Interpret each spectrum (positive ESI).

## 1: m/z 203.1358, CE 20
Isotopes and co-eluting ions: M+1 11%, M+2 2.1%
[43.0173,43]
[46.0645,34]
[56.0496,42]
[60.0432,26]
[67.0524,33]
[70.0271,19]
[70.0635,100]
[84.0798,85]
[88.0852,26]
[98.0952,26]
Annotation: Likely formula C9H18N2O3 ([M+H]+, ion C9H19N2O3+). Likely class: Carboxylic acids and derivatives. Estimated probability 0.95. Observed at 1.5 min.
Annotated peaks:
43.0173 C2H3O+
46.0645 C2H8N+
56.0496 C3H6N+
60.0432 C2H6NO+
67.0524 C5H7+
70.0271 C3H4NO+
70.0635 C4H8N+
84.0798 C5H10N+
98.0952 C6H12N+
Ranked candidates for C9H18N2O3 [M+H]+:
N2-acetyl,N6-methyllysine, CNCCCCC(NC(C)=O)C(=O)O 0.21
other 0.79

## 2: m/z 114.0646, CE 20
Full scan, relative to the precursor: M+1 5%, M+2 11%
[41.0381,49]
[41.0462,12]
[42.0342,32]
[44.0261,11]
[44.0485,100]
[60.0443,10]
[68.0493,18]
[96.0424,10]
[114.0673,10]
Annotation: Likely formula C4H7N3O ([M+H]+, ion C4H8N3O+). Estimated probability 0.94. Observed at 1.6 min.
Annotated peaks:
41.0381 C3H5+
42.0342 C2H4N+
44.0485 C2H6N+
60.0443 C2H6NO+
114.0673 precursor

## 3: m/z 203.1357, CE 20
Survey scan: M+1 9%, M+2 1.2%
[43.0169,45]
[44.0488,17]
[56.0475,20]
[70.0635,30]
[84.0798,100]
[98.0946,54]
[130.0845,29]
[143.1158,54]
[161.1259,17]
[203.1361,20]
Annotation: Likely formula C9H18N2O3 ([M+H]+, ion C9H19N2O3+). Estimated probability 0.97. Observed at 1.5 min.
Annotated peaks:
43.0169 C2H3O+
44.0488 C2H6N+
56.0475 C3H6N+
70.0635 C4H8N+
84.0798 C5H10N+
98.0946 C6H12N+
130.0845 C6H12NO2+
143.1158 C7H15N2O+
161.1259 C7H17N2O2+
203.1361 precursor
Ranked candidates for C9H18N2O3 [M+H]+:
N2-acetyl,N6-methyllysine, CNCCCCC(NC(C)=O)C(=O)O 0.21
other 0.79

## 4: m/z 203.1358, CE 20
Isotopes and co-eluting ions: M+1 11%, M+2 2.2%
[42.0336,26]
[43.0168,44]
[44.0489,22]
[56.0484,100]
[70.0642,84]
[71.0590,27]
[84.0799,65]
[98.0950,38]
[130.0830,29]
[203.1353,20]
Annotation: Likely formula C9H18N2O3 ([M+H]+, ion C9H19N2O3+). Estimated probability 0.95. Observed at 1.5 min.
Annotated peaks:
42.0336 C2H4N+
43.0168 C2H3O+
44.0489 C2H6N+
56.0484 C3H6N+
70.0642 C4H8N+
71.0590 C3H7N2+
84.0799 C5H10N+
98.0950 C6H12N+
Ranked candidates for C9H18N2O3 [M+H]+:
N2-acetyl,N6-methyllysine, CNCCCCC(NC(C)=O)C(=O)O 0.21
other 0.79

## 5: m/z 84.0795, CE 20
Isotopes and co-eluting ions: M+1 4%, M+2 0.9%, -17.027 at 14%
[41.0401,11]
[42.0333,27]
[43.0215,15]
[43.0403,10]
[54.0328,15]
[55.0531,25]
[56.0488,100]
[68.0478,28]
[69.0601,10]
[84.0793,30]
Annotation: Composition C5H10N+; not identified further. May be an in-source fragment. Estimated probability 1.00. Observed at 1.6 min.
Annotated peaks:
41.0401 C3H5+
42.0333 C2H4N+
54.0328 C3H4N+
55.0531 C4H7+
56.0488 C3H6N+
68.0478 C4H6N+
84.0793 precursor

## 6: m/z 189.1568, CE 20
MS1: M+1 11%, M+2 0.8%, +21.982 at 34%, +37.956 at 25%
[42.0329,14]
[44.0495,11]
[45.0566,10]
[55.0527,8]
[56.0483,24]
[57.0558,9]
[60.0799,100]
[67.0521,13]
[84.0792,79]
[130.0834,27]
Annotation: Composition C9H21N2O2+; not identified further. Estimated probability 1.00. Observed at 0.9 min.
Annotated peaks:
42.0329 C2H4N+
44.0495 C2H6N+
55.0527 C4H7+
56.0483 C3H6N+
60.0799 C3H10N+
67.0521 C5H7+
84.0792 C5H10N+

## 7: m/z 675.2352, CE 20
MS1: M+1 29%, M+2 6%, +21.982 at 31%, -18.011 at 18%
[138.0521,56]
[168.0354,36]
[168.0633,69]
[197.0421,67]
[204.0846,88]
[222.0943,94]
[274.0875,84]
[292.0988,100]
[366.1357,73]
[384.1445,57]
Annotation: [M+H]+ of C25H42N2O19: 6'-SLN, CC(=O)NC1C(O)OC(CO)C(OC2OC(COC3(C(=O)O)CC(O)C(NC(C)=O)C(C(O)C(O)CO)O3)C(O)C(O)C2O)C1O, or an isomer much like it. Likely class: Organooxygen compounds. Estimated probability 0.96. Observed at 1.6 min.
Annotated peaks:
168.0633 C8H10NO3+
197.0421 C9H9O5+
204.0846 C8H14NO5+
222.0943 C8H16NO6+
384.1445 C14H26NO11+
Ranked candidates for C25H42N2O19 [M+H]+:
6'-SLN, CC(=O)NC1C(O)OC(CO)C(OC2OC(COC3(C(=O)O)CC(O)C(NC(C)=O)C(C(O)C(O)CO)O3)C(O)C(O)C2O)C1O 0.22
Adgggg, CC(=O)NC1C(O)CC(OC2C(O)C(CO)OC(OC3C(O)C(CO)OC(O)C3NC(C)=O)C2O)(C(=O)O)OC1C(O)C(O)CO 0.08
3'-SLN, CC(=O)NC1C(O)OC(CO)C(OC2OC(CO)C(O)C(OC3(C(=O)O)CC(O)C(NC(C)=O)C(C(O)C(O)CO)O3)C2O)C1O 0.05
beta-Galp-(1->3)-[beta-Neup5Ac-(2->6)]-GalpNAc, CC(=O)NC1C(O)CC(OCC2OC(O)C(NC(C)=O)C(OC3OC(CO)C(O)C(O)C3O)C2O)(C(=O)O)OC1C(O)C(O)CO 0.03
other 0.62

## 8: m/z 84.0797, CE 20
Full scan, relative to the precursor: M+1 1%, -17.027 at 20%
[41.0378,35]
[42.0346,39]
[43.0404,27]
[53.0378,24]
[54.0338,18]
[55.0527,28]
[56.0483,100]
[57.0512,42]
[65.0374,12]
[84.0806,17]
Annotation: Composition C5H10N+; not identified further. May be an in-source fragment. Estimated probability 1.00. Observed at 1.5 min.
Annotated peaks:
41.0378 C3H5+
42.0346 C2H4N+
53.0378 C4H5+
54.0338 C3H4N+
55.0527 C4H7+
56.0483 C3H6N+
84.0806 precursor

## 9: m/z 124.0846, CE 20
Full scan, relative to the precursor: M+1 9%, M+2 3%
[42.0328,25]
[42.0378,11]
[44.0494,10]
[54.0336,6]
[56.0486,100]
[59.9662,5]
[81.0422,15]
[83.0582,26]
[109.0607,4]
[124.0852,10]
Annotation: Likely formula C6H9N3 ([M+H]+, ion C6H10N3+). Estimated probability 0.96. Observed at 1.5 min.
Annotated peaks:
42.0328 C2H4N+
44.0494 C2H6N+
54.0336 C3H4N+
56.0486 C3H6N+
83.0582 C4H7N2+
124.0852 precursor

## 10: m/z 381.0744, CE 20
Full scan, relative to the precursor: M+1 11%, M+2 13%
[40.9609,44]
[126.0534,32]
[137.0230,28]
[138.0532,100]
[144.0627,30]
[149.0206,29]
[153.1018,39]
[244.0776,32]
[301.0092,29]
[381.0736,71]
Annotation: Unknown. Observed at 1.4 min.

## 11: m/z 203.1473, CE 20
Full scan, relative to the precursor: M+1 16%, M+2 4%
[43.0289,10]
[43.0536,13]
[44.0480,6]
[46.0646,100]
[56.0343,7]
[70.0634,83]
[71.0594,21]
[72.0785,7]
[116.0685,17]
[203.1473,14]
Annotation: Likely formula C8H18N4O2 ([M+H]+, ion C8H19N4O2+). Estimated probability 0.94. Observed at 1.2 min.
Annotated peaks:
43.0536 C3H7+
44.0480 C2H6N+
46.0646 C2H8N+
70.0634 C4H8N+
71.0594 C3H7N2+
72.0785 C4H10N+
203.1473 precursor
Ranked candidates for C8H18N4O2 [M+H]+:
CN(C)NC=NC(CCCN)C(=O)O 0.07
N,N-dimethylarginine, [H]N=C(NCCCC(N)C(=O)O)N(C)C 0.05
other 0.88

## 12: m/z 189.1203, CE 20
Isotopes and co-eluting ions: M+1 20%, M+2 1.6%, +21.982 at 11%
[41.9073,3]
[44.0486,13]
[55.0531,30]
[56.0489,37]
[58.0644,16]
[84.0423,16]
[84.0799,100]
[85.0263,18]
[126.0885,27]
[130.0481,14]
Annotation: Composition C8H17N2O3+; not identified further. Estimated probability 0.93. Observed at 1.7 min.
Annotated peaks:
44.0486 C2H6N+
55.0531 C4H7+
56.0489 C3H6N+
58.0644 C3H8N+
84.0423 C4H6NO+
84.0799 C5H10N+
85.0263 C4H5O2+
130.0481 C5H8NO3+
Ranked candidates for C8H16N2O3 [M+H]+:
N-alpha-acetyllysine, CC(=O)NC(CCCCN)C(=O)O 0.19
other 0.81

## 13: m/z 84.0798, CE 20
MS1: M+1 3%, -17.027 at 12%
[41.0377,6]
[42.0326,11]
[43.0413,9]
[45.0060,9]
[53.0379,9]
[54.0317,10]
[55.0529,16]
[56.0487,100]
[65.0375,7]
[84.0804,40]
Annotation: Composition C5H10N+; not identified further. May be an in-source fragment. Estimated probability 1.00. Observed at 1.6 min.
Annotated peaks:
41.0377 C3H5+
42.0326 C2H4N+
53.0379 C4H5+
54.0317 C3H4N+
55.0529 C4H7+
56.0487 C3H6N+
84.0804 precursor

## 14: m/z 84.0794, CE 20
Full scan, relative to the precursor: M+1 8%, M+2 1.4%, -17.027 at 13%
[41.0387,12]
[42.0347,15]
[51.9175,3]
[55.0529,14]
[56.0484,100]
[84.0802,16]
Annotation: Composition C5H10N+; not identified further. May be an in-source fragment. Estimated probability 0.92. Observed at 1.5 min.
Annotated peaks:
41.0387 C3H5+
42.0347 C2H4N+
55.0529 C4H7+
56.0484 C3H6N+
84.0802 precursor

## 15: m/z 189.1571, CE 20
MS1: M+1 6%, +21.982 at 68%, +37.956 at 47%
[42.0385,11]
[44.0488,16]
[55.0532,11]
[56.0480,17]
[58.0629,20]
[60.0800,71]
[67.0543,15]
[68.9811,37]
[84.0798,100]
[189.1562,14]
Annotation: Composition C9H21N2O2+; not identified further. Estimated probability 1.00. Observed at 0.9 min.
Annotated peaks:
44.0488 C2H6N+
55.0532 C4H7+
56.0480 C3H6N+
58.0629 C3H8N+
60.0800 C3H10N+
67.0543 C5H7+
84.0798 C5H10N+

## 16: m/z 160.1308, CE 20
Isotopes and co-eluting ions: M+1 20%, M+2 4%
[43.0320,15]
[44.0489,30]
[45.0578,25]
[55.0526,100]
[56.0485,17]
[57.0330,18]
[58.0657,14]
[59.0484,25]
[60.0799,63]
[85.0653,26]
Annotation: Composition C8H18NO2+; not identified further. Estimated probability 1.00. Observed at 1.7 min.
Annotated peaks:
44.0489 C2H6N+
55.0526 C4H7+
56.0485 C3H6N+
57.0330 C3H5O+
58.0657 C3H8N+
59.0484 C3H7O+
60.0799 C3H10N+
85.0653 C5H9O+

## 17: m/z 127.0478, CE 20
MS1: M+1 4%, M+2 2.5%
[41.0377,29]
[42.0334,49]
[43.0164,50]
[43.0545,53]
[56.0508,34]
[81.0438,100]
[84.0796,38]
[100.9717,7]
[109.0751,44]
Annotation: Composition C5H7N2O2+; not identified further. May be an in-source fragment. Estimated probability 0.96. Observed at 1.5 min.
Annotated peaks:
41.0377 C3H5+
42.0334 C2H4N+
43.0164 C2H3O+
43.0545 C3H7+
56.0508 C3H6N+
81.0438 C4H5N2+

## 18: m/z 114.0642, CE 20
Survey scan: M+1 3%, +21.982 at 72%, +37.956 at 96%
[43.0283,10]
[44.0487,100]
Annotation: Composition C4H8N3O+; not identified further. May be an in-source fragment. Estimated probability 1.00. Observed at 1.2 min.
Annotated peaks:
44.0487 C2H6N+

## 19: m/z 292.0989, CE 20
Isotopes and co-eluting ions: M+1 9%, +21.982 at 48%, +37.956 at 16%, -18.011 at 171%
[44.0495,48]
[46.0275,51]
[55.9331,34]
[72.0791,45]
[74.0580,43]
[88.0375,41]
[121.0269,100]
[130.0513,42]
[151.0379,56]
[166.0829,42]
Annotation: Composition C11H18NO8+; not identified further. May be an in-source fragment. Estimated probability 0.95. Observed at 1.6 min.
Annotated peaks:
44.0495 C2H6N+
46.0275 CH4NO+
72.0791 C4H10N+
74.0580 C3H8NO+
88.0375 C3H6NO2+
121.0269 C7H5O2+
151.0379 C8H7O3+

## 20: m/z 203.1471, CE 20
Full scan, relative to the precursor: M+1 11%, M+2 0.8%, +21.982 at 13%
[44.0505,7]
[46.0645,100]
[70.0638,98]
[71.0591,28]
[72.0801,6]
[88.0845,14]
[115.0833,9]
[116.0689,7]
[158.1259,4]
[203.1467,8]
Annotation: Composition C8H19N4O2+; not identified further. Estimated probability 1.00. Observed at 1.2 min.
Annotated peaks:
44.0505 C2H6N+
46.0645 C2H8N+
70.0638 C4H8N+
71.0591 C3H7N2+
72.0801 C4H10N+
116.0689 C5H10NO2+

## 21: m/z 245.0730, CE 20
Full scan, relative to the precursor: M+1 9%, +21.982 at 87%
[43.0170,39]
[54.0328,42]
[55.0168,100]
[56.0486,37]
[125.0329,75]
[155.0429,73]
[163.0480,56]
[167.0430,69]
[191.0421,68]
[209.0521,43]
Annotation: Likely formula C9H12N2O6 ([M+H]+, ion C9H13N2O6+). Estimated probability 0.98. Observed at 1.9 min.
Annotated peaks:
43.0170 C2H3O+
54.0328 C3H4N+
55.0168 C3H3O+
56.0486 C3H6N+
125.0329 C5H5N2O2+
155.0429 C6H7N2O3+
163.0480 C8H7N2O2+
167.0430 C7H7N2O3+
Ranked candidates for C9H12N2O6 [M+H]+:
Pseudouridine, O=c1[nH]cc(C2OC(CO)C(O)C2O)c(=O)[nH]1 0.34
5-(3,4,5-trihydroxyoxan-2-yl)-1H-pyrimidine-2,4-dione, O=c1[nH]cc(C2OCC(O)C(O)C2O)c(=O)[nH]1 0.07
O=C1C=NC(C2OC(CO)C(O)C2O)C(=O)N1 0.05
O=C1N=NC=C1C1OC(CO)C(O)C(O)C1O 0.04
O=c1cc(C2OC(CO)C(O)C2O)[nH]c(=O)[nH]1 0.03
other 0.47

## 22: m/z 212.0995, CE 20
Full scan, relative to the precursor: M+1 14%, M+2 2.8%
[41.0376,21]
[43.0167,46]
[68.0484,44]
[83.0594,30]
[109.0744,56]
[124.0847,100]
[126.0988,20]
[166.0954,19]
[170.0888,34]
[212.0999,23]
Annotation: Likely formula C9H13N3O3 ([M+H]+, ion C9H14N3O3+). Estimated probability 0.95. Observed at 1.4 min.
Annotated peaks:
41.0376 C3H5+
43.0167 C2H3O+
68.0484 C4H6N+
83.0594 C4H7N2+
109.0744 C6H9N2+
124.0847 C6H10N3+
166.0954 C8H12N3O+
212.0999 precursor
Ranked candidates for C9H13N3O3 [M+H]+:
N-Acetyl-1-methyl-histidine, CC(=O)NC(Cc1cn(C)cn1)C(=O)O 0.33
N-Acetyl-3-methylhistidine, CC(=O)NC(Cc1cncn1C)C(=O)O 0.04
other 0.63

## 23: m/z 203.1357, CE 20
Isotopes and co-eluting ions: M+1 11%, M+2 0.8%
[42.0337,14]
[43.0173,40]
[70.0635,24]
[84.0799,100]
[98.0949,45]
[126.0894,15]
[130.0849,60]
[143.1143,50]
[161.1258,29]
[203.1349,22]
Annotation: Likely formula C9H18N2O3 ([M+H]+, ion C9H19N2O3+). Likely class: Carboxylic acids and derivatives. Estimated probability 0.97. Observed at 1.5 min.
Annotated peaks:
42.0337 C2H4N+
43.0173 C2H3O+
70.0635 C4H8N+
84.0799 C5H10N+
98.0949 C6H12N+
126.0894 C7H12NO+
130.0849 C6H12NO2+
161.1258 C7H17N2O2+
Ranked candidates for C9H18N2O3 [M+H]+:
N2-acetyl,N6-methyllysine, CNCCCCC(NC(C)=O)C(=O)O 0.21
other 0.79

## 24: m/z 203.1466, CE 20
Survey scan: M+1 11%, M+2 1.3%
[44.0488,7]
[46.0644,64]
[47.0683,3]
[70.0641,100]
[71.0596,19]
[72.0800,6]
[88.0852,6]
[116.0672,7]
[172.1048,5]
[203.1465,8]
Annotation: Likely formula C8H18N4O2 ([M+H]+, ion C8H19N4O2+). Estimated probability 0.95. Observed at 1.2 min.
Annotated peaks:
44.0488 C2H6N+
46.0644 C2H8N+
70.0641 C4H8N+
71.0596 C3H7N2+
72.0800 C4H10N+
88.0852 C3H10N3+
Ranked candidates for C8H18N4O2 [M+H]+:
CN(C)NC=NC(CCCN)C(=O)O 0.07
N,N-dimethylarginine, [H]N=C(NCCCC(N)C(=O)O)N(C)C 0.05
other 0.88

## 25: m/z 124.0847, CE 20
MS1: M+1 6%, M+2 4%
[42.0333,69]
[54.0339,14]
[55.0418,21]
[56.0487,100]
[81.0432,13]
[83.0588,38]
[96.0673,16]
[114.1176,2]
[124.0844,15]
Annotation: Composition C6H10N3+; not identified further. Estimated probability 1.00. Observed at 1.5 min.
Annotated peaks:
42.0333 C2H4N+
54.0339 C3H4N+
56.0487 C3H6N+
81.0432 C4H5N2+
83.0588 C4H7N2+
124.0844 precursor

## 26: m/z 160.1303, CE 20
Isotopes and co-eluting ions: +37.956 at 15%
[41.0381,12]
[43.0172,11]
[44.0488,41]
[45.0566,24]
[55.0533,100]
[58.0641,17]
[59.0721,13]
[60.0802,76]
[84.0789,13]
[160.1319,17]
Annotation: Composition C8H18NO2+; not identified further. Estimated probability 1.00. Observed at 1.5 min.
Annotated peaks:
41.0381 C3H5+
43.0172 C2H3O+
44.0488 C2H6N+
55.0533 C4H7+
58.0641 C3H8N+
60.0802 C3H10N+
84.0789 C5H10N+
160.1319 precursor

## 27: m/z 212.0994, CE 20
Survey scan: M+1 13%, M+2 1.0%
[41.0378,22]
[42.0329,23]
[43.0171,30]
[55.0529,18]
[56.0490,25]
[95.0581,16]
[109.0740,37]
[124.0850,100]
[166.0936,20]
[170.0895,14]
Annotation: Likely formula C9H13N3O3 ([M+H]+, ion C9H14N3O3+). Estimated probability 0.93. Observed at 1.4 min.
Annotated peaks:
41.0378 C3H5+
42.0329 C2H4N+
43.0171 C2H3O+
55.0529 C4H7+
56.0490 C3H6N+
95.0581 C5H7N2+
109.0740 C6H9N2+
124.0850 C6H10N3+
170.0895 C7H12N3O2+
Ranked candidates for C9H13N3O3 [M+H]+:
N-Acetyl-1-methyl-histidine, CC(=O)NC(Cc1cn(C)cn1)C(=O)O 0.33
N-Acetyl-3-methylhistidine, CC(=O)NC(Cc1cncn1C)C(=O)O 0.04
other 0.63

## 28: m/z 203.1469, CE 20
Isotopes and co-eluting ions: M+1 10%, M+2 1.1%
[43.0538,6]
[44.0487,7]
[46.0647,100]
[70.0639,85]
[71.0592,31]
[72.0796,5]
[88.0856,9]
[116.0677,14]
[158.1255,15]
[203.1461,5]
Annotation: Likely formula C8H18N4O2 ([M+H]+, ion C8H19N4O2+). Estimated probability 0.98. Observed at 1.3 min.
Annotated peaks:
43.0538 C3H7+
44.0487 C2H6N+
46.0647 C2H8N+
70.0639 C4H8N+
71.0592 C3H7N2+
72.0796 C4H10N+
88.0856 C3H10N3+

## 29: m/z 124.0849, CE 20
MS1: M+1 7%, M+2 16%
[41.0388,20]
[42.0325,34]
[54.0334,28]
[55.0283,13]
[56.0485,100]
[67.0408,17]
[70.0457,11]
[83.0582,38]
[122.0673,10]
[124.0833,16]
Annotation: Level 3: related to the [M+H]+ ion of 2,3,5-Trimethylpyrazine, Cc1cnc(C)c(C)n1, with +N -CH (+0.9952 Da). (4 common, 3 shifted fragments) So [M+H]+ of C6H9N3. The formula is firmer than the structure. Observed at 1.6 min.
Annotated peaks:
41.0388 C3H5+
42.0325 C2H4N+
54.0334 C3H4N+
55.0283 C2H3N2+
56.0485 C3H6N+
83.0582 C4H7N2+

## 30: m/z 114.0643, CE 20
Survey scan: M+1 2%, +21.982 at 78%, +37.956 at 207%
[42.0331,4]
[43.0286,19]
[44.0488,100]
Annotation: Composition C4H8N3O+; not identified further. May be an in-source fragment. Estimated probability 1.00. Observed at 1.1 min.
Annotated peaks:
44.0488 C2H6N+

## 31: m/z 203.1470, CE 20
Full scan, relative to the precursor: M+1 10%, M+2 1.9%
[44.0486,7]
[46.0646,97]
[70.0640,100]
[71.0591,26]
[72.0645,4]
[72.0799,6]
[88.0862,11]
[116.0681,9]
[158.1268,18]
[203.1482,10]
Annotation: Composition C8H19N4O2+; not identified further. Estimated probability 1.00. Observed at 1.3 min.
Annotated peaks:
44.0486 C2H6N+
46.0646 C2H8N+
70.0640 C4H8N+
71.0591 C3H7N2+
72.0799 C4H10N+
88.0862 C3H10N3+
158.1268 C7H16N3O+
203.1482 precursor

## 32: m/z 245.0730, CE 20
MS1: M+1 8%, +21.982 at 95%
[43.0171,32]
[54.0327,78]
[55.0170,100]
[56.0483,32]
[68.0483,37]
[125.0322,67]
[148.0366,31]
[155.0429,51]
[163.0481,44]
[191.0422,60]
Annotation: Likely formula C9H12N2O6 ([M+H]+, ion C9H13N2O6+). Estimated probability 0.99. Observed at 1.8 min.
Annotated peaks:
43.0171 C2H3O+
54.0327 C3H4N+
55.0170 C3H3O+
56.0483 C3H6N+
68.0483 C4H6N+
125.0322 C5H5N2O2+
155.0429 C6H7N2O3+
163.0481 C8H7N2O2+
Ranked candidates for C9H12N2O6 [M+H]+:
Pseudouridine, O=c1[nH]cc(C2OC(CO)C(O)C2O)c(=O)[nH]1 0.35
5-(3,4,5-trihydroxyoxan-2-yl)-1H-pyrimidine-2,4-dione, O=c1[nH]cc(C2OCC(O)C(O)C2O)c(=O)[nH]1 0.07
O=C1C=NC(C2OC(CO)C(O)C2O)C(=O)N1 0.05
O=C1N=NC=C1C1OC(CO)C(O)C(O)C1O 0.04
O=c1cc(C2OC(CO)C(O)C2O)[nH]c(=O)[nH]1 0.03
other 0.46

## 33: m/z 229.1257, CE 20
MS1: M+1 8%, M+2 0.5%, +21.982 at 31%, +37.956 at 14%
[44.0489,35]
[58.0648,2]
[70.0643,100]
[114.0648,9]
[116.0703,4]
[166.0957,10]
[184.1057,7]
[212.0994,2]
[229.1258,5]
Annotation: Likely formula C9H16N4O3 ([M+H]+, ion C9H17N4O3+). Estimated probability 0.99. Observed at 1.3 min.
Annotated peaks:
44.0489 C2H6N+
70.0643 C4H8N+
114.0648 C4H8N3O+
166.0957 C8H12N3O+
184.1057 C8H14N3O2+
229.1258 precursor
Ranked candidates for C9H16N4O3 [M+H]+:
CC1NC(=NCCCC(N)C(=O)O)N=C1O 0.23
CN1CC(=O)NC1=NCCCC(N)C(=O)O (in silico) 0.05
CC1N=C(NC(CCCN)C(=O)O)NC1=O 0.04
other 0.68

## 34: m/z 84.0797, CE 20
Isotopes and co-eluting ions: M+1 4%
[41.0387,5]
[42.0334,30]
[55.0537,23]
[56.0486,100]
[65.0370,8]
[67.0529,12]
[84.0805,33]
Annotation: Composition C5H10N+; not identified further. May be an in-source fragment. Estimated probability 1.00. Observed at 1.5 min.
Annotated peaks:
41.0387 C3H5+
42.0334 C2H4N+
55.0537 C4H7+
56.0486 C3H6N+
67.0529 C5H7+
84.0805 precursor

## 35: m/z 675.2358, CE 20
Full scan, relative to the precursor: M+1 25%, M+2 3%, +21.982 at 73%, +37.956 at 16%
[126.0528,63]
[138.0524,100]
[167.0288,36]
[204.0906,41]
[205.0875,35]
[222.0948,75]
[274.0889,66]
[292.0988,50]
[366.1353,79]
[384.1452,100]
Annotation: [M+H]+ of C25H42N2O19: 6'-SLN, CC(=O)NC1C(O)OC(CO)C(OC2OC(COC3(C(=O)O)CC(O)C(NC(C)=O)C(C(O)C(O)CO)O3)C(O)C(O)C2O)C1O, or an isomer much like it. Estimated probability 0.99. Observed at 1.4 min.
Annotated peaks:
126.0528 C6H8NO2+
138.0524 C7H8NO2+
167.0288 C3H7N2O6+
222.0948 C8H16NO6+
274.0889 C11H16NO7+
292.0988 C11H18NO8+
384.1452 C14H26NO11+
Ranked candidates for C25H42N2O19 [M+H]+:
6'-SLN, CC(=O)NC1C(O)OC(CO)C(OC2OC(COC3(C(=O)O)CC(O)C(NC(C)=O)C(C(O)C(O)CO)O3)C(O)C(O)C2O)C1O 0.22
Adgggg, CC(=O)NC1C(O)CC(OC2C(O)C(CO)OC(OC3C(O)C(CO)OC(O)C3NC(C)=O)C2O)(C(=O)O)OC1C(O)C(O)CO 0.07
3'-SLN, CC(=O)NC1C(O)OC(CO)C(OC2OC(CO)C(O)C(OC3(C(=O)O)CC(O)C(NC(C)=O)C(C(O)C(O)CO)O3)C2O)C1O 0.04
other 0.67

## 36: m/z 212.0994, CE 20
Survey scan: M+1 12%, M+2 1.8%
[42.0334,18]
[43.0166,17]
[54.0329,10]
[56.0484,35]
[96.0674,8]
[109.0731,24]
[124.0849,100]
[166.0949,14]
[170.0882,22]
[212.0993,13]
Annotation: Likely formula C9H13N3O3 ([M+H]+, ion C9H14N3O3+). Estimated probability 0.98. Observed at 1.5 min.
Annotated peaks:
42.0334 C2H4N+
43.0166 C2H3O+
54.0329 C3H4N+
56.0484 C3H6N+
124.0849 C6H10N3+
166.0949 C8H12N3O+
Ranked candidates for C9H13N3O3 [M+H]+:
N-Acetyl-1-methyl-histidine, CC(=O)NC(Cc1cn(C)cn1)C(=O)O 0.33
N-Acetyl-3-methylhistidine, CC(=O)NC(Cc1cncn1C)C(=O)O 0.04
other 0.63

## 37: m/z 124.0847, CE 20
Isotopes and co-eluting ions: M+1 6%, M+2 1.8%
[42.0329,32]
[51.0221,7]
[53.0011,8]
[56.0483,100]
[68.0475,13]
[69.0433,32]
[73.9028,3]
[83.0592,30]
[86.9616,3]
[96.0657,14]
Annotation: Likely formula C6H9N3 ([M+H]+, ion C6H10N3+). Estimated probability 0.94. Observed at 1.5 min.
Annotated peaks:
42.0329 C2H4N+
51.0221 C4H3+
56.0483 C3H6N+
68.0475 C4H6N+
69.0433 C3H5N2+
83.0592 C4H7N2+

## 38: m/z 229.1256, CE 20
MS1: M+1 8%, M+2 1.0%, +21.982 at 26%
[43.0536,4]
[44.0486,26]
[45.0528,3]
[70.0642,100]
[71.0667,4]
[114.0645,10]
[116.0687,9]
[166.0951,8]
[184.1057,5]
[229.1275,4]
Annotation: Likely formula C9H16N4O3 ([M+H]+, ion C9H17N4O3+). Estimated probability 0.99. Observed at 1.3 min.
Annotated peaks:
44.0486 C2H6N+
70.0642 C4H8N+
114.0645 C4H8N3O+
166.0951 C8H12N3O+
184.1057 C8H14N3O2+
229.1275 precursor
Ranked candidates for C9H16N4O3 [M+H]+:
CC1NC(=NCCCC(N)C(=O)O)N=C1O 0.23
CN1CC(=O)NC1=NCCCC(N)C(=O)O (in silico) 0.05
CC1N=C(NC(CCCN)C(=O)O)NC1=O 0.04
other 0.68

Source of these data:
Sample origin: Homo sapiens
Mass spectrometer: Bruker TIMS tof MS
Material: urine
Extract: untreated raw urine
Run details: factor: Metabolite peak Area; sample source: Urine
Project: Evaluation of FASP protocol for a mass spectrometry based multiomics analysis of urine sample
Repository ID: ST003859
